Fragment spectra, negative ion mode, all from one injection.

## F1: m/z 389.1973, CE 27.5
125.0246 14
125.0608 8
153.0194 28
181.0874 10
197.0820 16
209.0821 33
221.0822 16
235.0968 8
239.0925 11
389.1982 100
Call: C22H29O6-; most likely C22H30O6 as [M-H]-. No structure assigned.
Assigned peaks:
- 125.0246 C6H5O3-
- 125.0608 C7H9O2-
- 153.0194 C7H5O4-
- 181.0874 C10H13O3-
- 197.0820 C10H13O4-
- 209.0821 C11H13O4-
- 221.0822 C12H13O4-
- 239.0925 C12H15O5-
- 389.1982 C22H29O6- (precursor)

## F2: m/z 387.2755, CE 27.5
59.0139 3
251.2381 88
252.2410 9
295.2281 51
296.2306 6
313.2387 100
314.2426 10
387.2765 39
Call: Ion formula C21H39O6-; adduct and structure open. Class: Fatty Acyls.
Assigned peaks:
- 251.2381 C17H31O-
- 295.2281 C18H31O3-
- 313.2387 C18H33O4-
- 387.2765 C21H39O6- (precursor)

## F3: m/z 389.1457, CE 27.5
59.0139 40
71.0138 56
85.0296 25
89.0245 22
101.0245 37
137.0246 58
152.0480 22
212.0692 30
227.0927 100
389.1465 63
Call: Ion formula C17H25O10-; adduct and structure open. Class: Fatty Acyls.
Assigned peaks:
- 59.0139 C2H3O2-
- 71.0138 C3H3O2-
- 85.0296 C4H5O2-
- 89.0245 C3H5O3-
- 101.0245 C4H5O3-
- 137.0246 C7H5O3-
- 152.0480 C8H8O3-•
- 212.0692 C10H12O5-•
- 227.0927 C11H15O5-
- 389.1465 C17H25O10- (precursor)

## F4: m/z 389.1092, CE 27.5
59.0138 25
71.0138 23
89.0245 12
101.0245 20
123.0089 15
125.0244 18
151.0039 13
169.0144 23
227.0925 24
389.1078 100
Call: C16H21O11-; most likely C16H22O11 as [M-H]-. No structure assigned.
Possible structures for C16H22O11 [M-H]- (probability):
- 14% CC(O)COC1OC(COC(=O)c2cc(O)c(O)c(O)c2)C(O)C(O)C1O
- 5% CC(CO)OC1OC(COC(=O)c2cc(O)c(O)c(O)c2)C(O)C(O)C1O (in silico)
- 81% not listed
Assigned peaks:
- 59.0138 C2H3O2-
- 71.0138 C3H3O2-
- 89.0245 C3H5O3-
- 101.0245 C4H5O3-
- 125.0244 C6H5O3-
- 169.0144 C7H5O5-
- 227.0925 C11H15O5-
- 389.1078 C16H21O11- (precursor)

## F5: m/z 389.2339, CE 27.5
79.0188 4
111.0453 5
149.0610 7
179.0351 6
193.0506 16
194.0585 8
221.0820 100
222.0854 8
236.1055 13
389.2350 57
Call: C23H33O5-; most likely C23H34O5 as [M-H]-. No structure assigned.
Possible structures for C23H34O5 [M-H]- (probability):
- 10% CC(C)=CCCCC(C)(O)C1CC2=C(O1)C(=C(O)C(C)C)C(=O)C(C)(C)C2=O (in silico)
- 3% CCC(C)C(=O)c1c(O)c(C)c(OC)c2c1OC(C)(CCC=C(C)C)C(O)C2 (in silico)
- 87% not listed
Assigned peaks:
- 79.0188 C5H3O-
- 111.0453 C6H7O2-
- 149.0610 C9H9O2-
- 179.0351 C9H7O4-
- 193.0506 C10H9O4-
- 221.0820 C12H13O4-
- 236.1055 C13H16O4-•
- 389.2350 C23H33O5- (precursor)

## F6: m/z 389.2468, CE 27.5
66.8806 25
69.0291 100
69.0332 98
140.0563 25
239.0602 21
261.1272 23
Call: No annotation.

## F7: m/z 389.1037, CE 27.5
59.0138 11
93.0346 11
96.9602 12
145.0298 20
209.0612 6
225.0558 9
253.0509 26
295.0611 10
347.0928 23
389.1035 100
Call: C23H17O6-; most likely C23H18O6 as [M-H]-. No structure assigned.
Possible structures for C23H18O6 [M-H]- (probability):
- 21% O=C1CC(c2ccc(O)cc2)c2c(C=Cc3ccc(O)c(O)c3)cc(O)cc2O1 (in silico)
- 79% not listed
Assigned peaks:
- 59.0138 C2H3O2-
- 93.0346 C6H5O-
- 145.0298 C9H5O2-
- 209.0612 C14H9O2-
- 225.0558 C14H9O3-
- 253.0509 C15H9O4-
- 295.0611 C17H11O5-
- 347.0928 C21H15O5-
- 389.1035 C23H17O6- (precursor)

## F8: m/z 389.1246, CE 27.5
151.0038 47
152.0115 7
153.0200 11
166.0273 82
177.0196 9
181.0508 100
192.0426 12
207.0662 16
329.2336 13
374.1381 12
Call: C20H21O8-; most likely C20H22O8 as [M-H]-. No structure assigned.
Possible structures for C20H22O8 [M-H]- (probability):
- 13% COc1cc(C(=O)C(C)Oc2c(OC)cc(C=O)cc2OC)cc(OC)c1O (in silico)
- 8% COc1cc(C=O)cc(OC)c1OCCOc1c(OC)cc(C=O)cc1OC
- 79% not listed
Assigned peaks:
- 153.0200 C7H5O4-
- 166.0273 C8H6O4-•
- 177.0196 C9H5O4-
- 181.0508 C9H9O4-
- 192.0426 C10H8O4-•
- 207.0662 C11H11O4-

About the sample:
Source given for the study: Callistemon rigidus
Instrument: Q Exactive
Dataset: Reference metabolome of Callistemon rigidus, several tissues, redundant spectra removed
